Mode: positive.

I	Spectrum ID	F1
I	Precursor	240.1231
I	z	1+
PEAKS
[240.1230,100] (C12H18NO4+ (precursor))
[140.0704,80] (C7H10NO2+ (loss of C5H8O2))
[101.0596,25] (C5H9O2+ (loss of C7H9NO2))
[55.0547,17] (C4H7+ (loss of C8H11NO4))
[166.1941,4]
[125.0472,4]
[178.0174,4]
END
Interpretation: Ion formula C12H18NO4+; adduct and structure open. (p = 0.99). RT = 1.2 min.
Ranked candidates for C12H17NO4 [M+H]+: CCc1c(O)c(=O)ccn1CCCCC(=O)O (in silico) 17%; other 83%

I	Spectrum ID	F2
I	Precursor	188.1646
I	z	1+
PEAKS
[188.1643,100] (C10H22NO2+ (precursor))
[101.0597,31] (C5H9O2+ (loss of C5H13N))
[100.0757,31] (C5H10NO+ (loss of C5H12O))
[146.0601,25]
[88.1121,19] (C5H14N+ (loss of C5H8O2))
[88.0215,18]
[55.0546,7] (C4H7+ (loss of C6H15NO2))
[71.0858,6] (C5H11+ (loss of C5H11NO2))
[140.0802,5]
[150.1397,5]
[138.8695,4]
END
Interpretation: Likely formula C10H21NO2 ([M+H]+, ion C10H22NO2+). (p = 0.97). RT = 1.4 min

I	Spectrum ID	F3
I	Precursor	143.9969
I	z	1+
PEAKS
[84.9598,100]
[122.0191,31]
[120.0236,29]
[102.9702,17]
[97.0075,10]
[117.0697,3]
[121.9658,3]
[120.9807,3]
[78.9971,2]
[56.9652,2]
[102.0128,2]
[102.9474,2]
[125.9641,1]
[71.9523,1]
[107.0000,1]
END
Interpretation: Not annotated. RT = 1.8 min

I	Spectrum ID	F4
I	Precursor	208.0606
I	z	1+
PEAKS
[162.0550,100] (C9H8NO2+ (loss of CH2O2))
[149.0596,19] (C9H9O2+ (loss of CHNO2))
[84.9598,12]
[208.0607,11] (C10H10NO4+ (precursor))
[187.1715,3]
[159.9634,3]
END
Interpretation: Likely formula C10H9NO4 ([M+H]+, ion C10H10NO4+). (p = 0.90). RT = 1.8 min

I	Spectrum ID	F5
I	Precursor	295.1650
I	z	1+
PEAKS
[295.1643,100] (C15H23N2O4+ (precursor))
[96.0444,29] (C5H6NO+ (loss of C10H17NO3))
[136.0618,23]
[136.0757,19] (C8H10NO+ (loss of C7H13NO3))
[116.0705,19] (C5H10NO2+ (loss of C10H13NO2))
[195.1131,18] (C10H15N2O2+ (loss of C5H8O2))
[162.0412,6]
[72.0808,5] (C4H10N+)
[124.8855,5]
[55.0548,4] (C4H7+)
[105.9763,4]
END
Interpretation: Ion formula C15H23N2O4+; adduct and structure open. (p = 1.00). RT = 2.0 min

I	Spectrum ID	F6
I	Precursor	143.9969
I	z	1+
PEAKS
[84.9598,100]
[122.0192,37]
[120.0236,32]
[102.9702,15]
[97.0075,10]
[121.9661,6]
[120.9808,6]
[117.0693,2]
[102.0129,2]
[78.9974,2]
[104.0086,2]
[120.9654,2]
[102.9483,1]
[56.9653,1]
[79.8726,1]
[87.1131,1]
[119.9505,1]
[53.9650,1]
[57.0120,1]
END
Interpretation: Not annotated. RT = 2.1 min

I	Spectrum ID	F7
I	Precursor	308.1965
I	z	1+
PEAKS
[84.0809,100] (C5H10N+)
[176.0705,45] (C10H10NO2+ (loss of C6H16N2O))
[263.1398,11] (C14H19N2O3+ (loss of C2H7N))
[182.1180,9] (C10H16NO2+ (loss of C6H10N2O))
[171.1490,9] (C9H19N2O+ (loss of C7H7NO2))
[132.0807,8] (C9H10N+ (loss of C7H16N2O3))
[308.1944,7] (C16H26N3O3+ (precursor))
[88.0753,6] (C4H10NO+)
[86.0964,6] (C5H12N+)
END
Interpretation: Ion formula C16H26N3O3+; adduct and structure open. (p = 0.98). RT = 2.1 min

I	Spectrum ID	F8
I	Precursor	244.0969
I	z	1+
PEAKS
[244.0969,100] (C14H14NO3+ (precursor))
[96.0442,64] (C5H6NO+ (loss of C9H8O2))
[131.0492,56] (C9H7O+ (loss of C5H7NO2))
[103.0542,48] (C8H7+ (loss of C6H7NO3))
[107.0493,26] (C7H7O+ (loss of C7H7NO2))
[86.0965,9]
[70.0654,6] (C4H8N+ (loss of C10H6O3))
[103.1353,5]
[62.9654,4]
[50.0760,4]
[66.9654,4]
END
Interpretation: Ion formula C14H14NO3+; adduct and structure open. (p = 0.94). RT = 2.2 min.
Ranked candidates for C14H14NO3 [M]+: 2-(3-hydroxypyridin-1-ium-1-yl)-3-phenylpropanoate, O=C(O)C(Cc1ccccc1)[n+]1cccc(O)c1 30%; other 70%

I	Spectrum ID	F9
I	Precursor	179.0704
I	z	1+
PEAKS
[179.0704,100] (C10H11O3+ (precursor))
[123.0439,36] (C7H7O2+ (loss of C3H4O))
[161.0595,14] (C10H9O2+ (loss of H2O))
[119.0493,10] (C8H7O+ (loss of C2H4O2))
[56.9653,7]
[151.0753,6] (C9H11O2+ (loss of CO))
[97.9915,3]
[155.9750,3]
[137.0600,2] (C8H9O2+ (loss of C2H2O))
[91.0543,2] (C7H7+ (loss of C3H4O3))
[116.0019,2]
[58.0655,2]
[128.0851,1]
[55.0183,1]
END
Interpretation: Ion formula C10H11O3+; adduct and structure open. (p = 1.00). RT = 2.2 min

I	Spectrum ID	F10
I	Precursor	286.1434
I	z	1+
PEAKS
[286.1446,100] (C17H20NO3+ (precursor))
[186.0913,74] (C12H12NO+ (loss of C5H8O2))
[55.0549,12] (C4H7+)
[101.0600,8] (C5H9O2+ (loss of C12H11NO))
[123.0083,6]
[84.0236,6]
[98.1052,5]
END
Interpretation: Ion formula C17H20NO3+; adduct and structure open. (p = 1.00). RT = 2.2 min

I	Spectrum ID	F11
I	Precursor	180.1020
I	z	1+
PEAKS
[180.1018,100] (C10H14NO2+ (precursor))
[80.0496,95] (C5H6N+ (loss of C5H8O2))
[101.0597,52] (C5H9O2+ (loss of C5H5N))
[56.9652,29]
[55.0548,26] (C4H7+ (loss of C6H7NO2))
[83.0493,18] (C5H7O+ (loss of C5H7NO))
[97.9914,13]
[94.0650,11] (C6H8N+ (loss of C4H6O2))
[150.0911,10] (C9H12NO+ (loss of CH2O))
[116.0020,9]
[120.0807,8] (C8H10N+ (loss of C2H4O2))
[59.0496,4] (C3H7O+ (loss of C7H7NO))
[134.0123,4]
[116.9718,4]
[134.0958,3]
[135.0802,2]
[72.9372,2]
[151.8997,2]
[100.0488,2]
[69.9392,1]
END
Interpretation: Ion formula C10H14NO2+; adduct and structure open. (p = 1.00). RT = 2.4 min.
Ranked candidates for C10H14NO2 [M]+: carboxybutylpyridinium, O=C(O)CCCC[n+]1ccccc1 29%; other 71%

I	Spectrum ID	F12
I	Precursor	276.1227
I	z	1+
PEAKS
[276.1229,100] (C15H18NO4+ (precursor))
[176.0707,84] (C10H10NO2+ (loss of C5H8O2))
[55.0549,23] (C4H7+)
[101.0602,21] (C5H9O2+ (loss of C10H9NO2))
[70.0655,8] (C4H8N+)
[224.1045,6]
[138.0564,5]
[230.1794,5]
[139.1381,5]
[126.0555,5] (C6H8NO2+ (loss of C9H10O2))
[72.9733,5]
END
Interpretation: Ion formula C15H18NO4+; adduct and structure open. (p = 0.99). RT = 2.4 min

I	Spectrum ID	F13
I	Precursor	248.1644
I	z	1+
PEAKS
[248.1644,100] (C15H22NO2+ (precursor))
[148.1122,45] (C10H14N+ (loss of C5H8O2))
[101.0596,6] (C5H9O2+ (loss of C10H13N))
[55.0548,5] (C4H7+ (loss of C11H15NO2))
[90.9408,4]
[119.8619,4]
END
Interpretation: Ion formula C15H22NO2+; adduct and structure open. (p = 0.97). RT = 2.4 min

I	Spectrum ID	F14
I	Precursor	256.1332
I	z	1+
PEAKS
[256.1329,100] (C16H18NO2+ (precursor))
[156.0806,66] (C11H10N+ (loss of C5H8O2))
[101.0602,20] (C5H9O2+ (loss of C11H9N))
[55.0549,15] (C4H7+)
[232.9281,6]
[204.9334,5]
[83.0494,4] (C5H7O+ (loss of C11H11NO))
[250.9394,4]
[74.0840,4]
END
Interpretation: Likely formula C16H18NO2 ([M]+, ion C16H18NO2+). Likely class: Pyridines and derivatives. (p = 0.94). RT = 2.5 min.
Ranked candidates for C16H18NO2 [M]+: O=C(O)CCCC[n+]1ccc(-c2ccccc2)cc1 (in silico) 18%; O=C(O)CCCC[n+]1cccc(-c2ccccc2)c1 (in silico) 3%; other 79%

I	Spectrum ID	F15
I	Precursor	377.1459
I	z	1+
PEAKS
[243.0874,100] (C12H11N4O2+ from *n1c2nc(=O)[nH]c(=O)c-2nc2cc(C)c(C)cc21)
[377.1454,89] (C17H21N4O6+ (precursor))
[69.0337,18] (C4H5O+)
[172.0869,11] (C10H10N3+)
[99.0438,10] (C5H7O2+)
[57.0339,8] (C3H5O+)
[216.0767,8] (C11H10N3O2+ (loss of C6H11NO4))
[244.0908,4]
[71.0493,3] (C4H7O+)
[117.0545,3] (C5H9O3+)
[86.0966,3]
[359.1332,2] (C17H19N4O5+ (loss of H2O))
[200.0802,2]
[61.0285,2] (C2H5O2+)
[75.0441,2] (C3H7O2+)
[73.0286,2] (C3H5O2+)
[70.0655,2]
[215.1271,2]
[81.0336,2] (C5H5O+)
[56.0844,1]
END
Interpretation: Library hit: Riboflavin; C17H20N4O6; [M+H]+; Cc1cc2nc3c(=O)[nH]c(=O)nc-3n(CC(O)C(O)C(O)CO)c2cc1C. RT = 2.5 min

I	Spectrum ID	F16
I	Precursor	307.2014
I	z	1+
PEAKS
[182.1175,100] (C10H16NO2+ (loss of C7H11NO))
[122.0963,31] (C8H12N+ (loss of C9H15NO3))
[247.1799,15] (C15H23N2O+ (loss of C2H4O2))
[164.1069,5] (C10H14NO+ (loss of C7H13NO2))
[126.0911,5] (C7H12NO+ (loss of C10H15NO2))
[307.2025,5] (C17H27N2O3+ (precursor))
[84.0810,4] (C5H10N+)
[91.0201,3]
[86.0963,3]
END
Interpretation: Best ion formula, uncertain: C17H27N2O3+. (p = 0.51). RT = 2.6 min

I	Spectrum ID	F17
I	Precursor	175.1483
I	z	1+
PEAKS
[175.1481,100] (C13H19+ (precursor))
[133.1010,69] (C10H13+ (loss of C3H6))
[119.0856,44] (C9H11+ (loss of C4H8))
[105.0702,16] (C8H9+ (loss of C5H10))
[147.1170,9] (C11H15+ (loss of C2H4))
[81.0701,6] (C6H9+ (loss of C7H10))
[107.0856,5] (C8H11+ (loss of C5H8))
[91.0545,4] (C7H7+ (loss of C6H12))
[101.0508,4]
[60.9931,3]
END
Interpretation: Ion formula C13H19+; adduct and structure open. (p = 1.00). RT = 2.6 min.
Ranked candidates for C13H20O [M+H-H2O]+: 2,5,5-trimethyl-1,3,6,7-tetrahydronaphthalen-2-ol, CC1(O)CC=C2C(=CCCC2(C)C)C1 12%; CC1=CC2=CC(O)CC(C)(C)C2CC1 (in silico) 3%; other 85%

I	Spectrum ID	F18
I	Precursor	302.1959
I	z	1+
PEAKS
[302.1956,100] (C15H28NO5+ (precursor))
[112.0756,48] (C6H10NO+ (loss of C9H18O4))
[140.0704,47] (C7H10NO2+ (loss of C8H18O3))
[266.1746,33] (C15H24NO3+ (loss of 2 H2O))
[184.1333,18] (C10H18NO2+ (loss of C5H10O3))
[100.0754,12] (C5H10NO+)
[101.0595,11] (C5H9O2+)
[84.0808,8] (C5H10N+)
[166.1224,7] (C10H16NO+ (loss of C5H12O4))
[55.0546,6] (C4H7+)
[238.1803,4] (C14H24NO2+ (loss of CH2O2 + H2O))
[267.1774,3]
[149.0962,3] (C10H13O+ (loss of C5H15NO4))
[83.0490,2] (C5H7O+)
[121.1013,2] (C9H13+ (loss of C6H15NO5))
[93.0699,2] (C7H9+)
[185.1357,2]
[118.8745,2]
[89.1181,1]
[59.0495,1]
END
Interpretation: Likely formula C15H27NO5 ([M+H]+, ion C15H28NO5+). Likely class: Fatty Acyls. (p = 0.93). RT = 2.6 min

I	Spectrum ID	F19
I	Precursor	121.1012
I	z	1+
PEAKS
[121.1010,100] (C9H13+ (precursor))
[93.0698,91] (C7H9+ (loss of C2H4))
[79.0543,76] (C6H7+ (loss of C3H6))
[67.0545,37] (C5H7+ (loss of C4H6))
[91.0541,7] (C7H7+ (loss of C2H6))
[55.0547,5] (C4H7+ (loss of C5H6))
[105.0700,4] (C8H9+ (loss of CH4))
[103.0541,3]
[94.0732,3]
[107.0727,3]
[80.0577,3]
[97.0076,2]
[84.9597,1]
[119.0855,1]
[95.0490,1]
[53.0390,1]
END
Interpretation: Ion formula C9H13+; adduct and structure open. (p = 1.00). RT = 2.7 min

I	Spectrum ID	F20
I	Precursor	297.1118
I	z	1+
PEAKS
[297.1115,100] (C18H17O4+ (precursor))
[123.0439,72] (C7H7O2+ (loss of C11H10O2))
[279.1011,68] (C18H15O3+ (loss of H2O))
[187.0753,37] (C12H11O2+ (loss of C6H6O2))
[149.0596,34] (C9H9O2+ (loss of C9H8O2))
[161.0596,19] (C10H9O2+ (loss of C8H8O2))
[145.0647,16] (C10H9O+ (loss of C8H8O3))
[251.1070,9] (C17H15O2+ (loss of CH2O2))
[237.0908,8] (C16H13O2+ (loss of C2H4O2))
[280.1042,8]
[255.0998,6]
[261.0903,5] (C18H13O2+ (loss of 2 H2O))
[209.0961,5] (C15H13O+ (loss of C3H4O3))
[227.1062,4] (C15H15O2+ (loss of C3H2O2))
[159.0808,4] (C11H11O+ (loss of C7H6O3))
[213.0914,2]
[251.0691,2]
[124.0473,2]
[223.1128,2]
[188.0789,1]
[233.0955,1]
[150.0626,1]
[169.0641,1]
[170.0720,1]
[232.9272,1]
[137.0234,1]
[147.0439,1]
[253.0855,1]
END
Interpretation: Ion formula C18H17O4+; adduct and structure open. (p = 1.00). RT = 2.7 min

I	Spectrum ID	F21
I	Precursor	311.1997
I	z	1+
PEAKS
[311.2001,100] (C21H27O2+ (precursor))
[85.0648,48] (C5H9O+)
[269.1891,19] (C19H25O+ (loss of C2H2O))
[251.1793,18] (C19H23+ (loss of C2H4O2))
[293.1884,17]
[249.1634,7] (C19H21+ (loss of C2H6O2))
[209.1317,7] (C16H17+ (loss of C5H10O2))
[183.1167,7] (C14H15+ (loss of C7H12O2))
[223.1492,7]
[195.1164,6] (C15H15+ (loss of C6H12O2))
[241.1594,6] (C17H21O+ (loss of C4H6O))
[157.1007,4] (C12H13+ (loss of C9H14O2))
[197.1317,3] (C15H17+ (loss of C6H10O2))
[156.8211,3]
[171.1167,3] (C13H15+ (loss of C8H12O2))
[135.9061,3]
[169.8796,3]
[61.0033,3]
[61.9378,2]
END
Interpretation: Ion formula C21H27O2+; adduct and structure open. (p = 0.99). RT = 2.7 min.
Ranked candidates: CC(=O)C1CC=C2C3=C(CCC21C)C1(C)CCC(=O)C=C1CC3 as [M+H]+ 26%; CC(=O)C1CCC2C3C=CC4=CC(=O)CCC4(C)C3C(O)CC12C as [M+H-H2O]+ 9%; 12ss-Hydroxy-pregna-4,6-dien-3,20-dion, CC(=O)C1CCC2C3C=CC4=CC(=O)CCC4(C)C3CC(O)C12C as [M+H-H2O]+ 8%; other 57%

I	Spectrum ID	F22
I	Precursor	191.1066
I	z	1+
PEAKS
[163.1116,100] (C11H15O+ (loss of CO))
[191.1064,96] (C12H15O2+ (precursor))
[131.0854,75] (C10H11+ (loss of C2H4O2))
[145.1011,53] (C11H13+ (loss of CH2O2))
[149.0961,41] (C10H13O+ (loss of C2H2O))
[135.1169,26] (C10H15+ (loss of C2O2))
[173.0961,23] (C12H13O+ (loss of H2O))
[147.0803,19] (C10H11O+ (loss of C2H4O))
[119.0855,14] (C9H11+ (loss of C3H4O2))
[79.0542,14] (C6H7+ (loss of C6H8O2))
[67.0545,12] (C5H7+ (loss of C7H8O2))
[91.0541,11] (C7H7+ (loss of C5H8O2))
[121.1009,11] (C9H13+ (loss of C3H2O2))
[93.0697,11] (C7H9+ (loss of C5H6O2))
[117.0697,9] (C9H9+ (loss of C3H6O2))
[107.0856,9] (C8H11+ (loss of C4H4O2))
[129.0700,9] (C10H9+ (loss of C2H6O2))
[105.0697,4] (C8H9+ (loss of C4H6O2))
[164.1155,2]
[97.0646,2]
[167.1058,2]
[133.0642,2]
[146.1044,2]
[85.0755,2]
[81.0701,2]
[132.0891,2]
[155.0847,2]
END
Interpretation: Ion formula C12H15O2+; adduct and structure open. (p = 1.00). RT = 2.7 min

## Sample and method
Species: Rattus
MS platform: Q Exactive
Preparation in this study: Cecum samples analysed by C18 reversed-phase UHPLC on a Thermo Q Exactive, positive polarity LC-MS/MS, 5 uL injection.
Material: cecum
Method: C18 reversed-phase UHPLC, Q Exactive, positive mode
Study: SEED - Rat Cecum
Tags: SEED, CMI, rat, cecum
Repository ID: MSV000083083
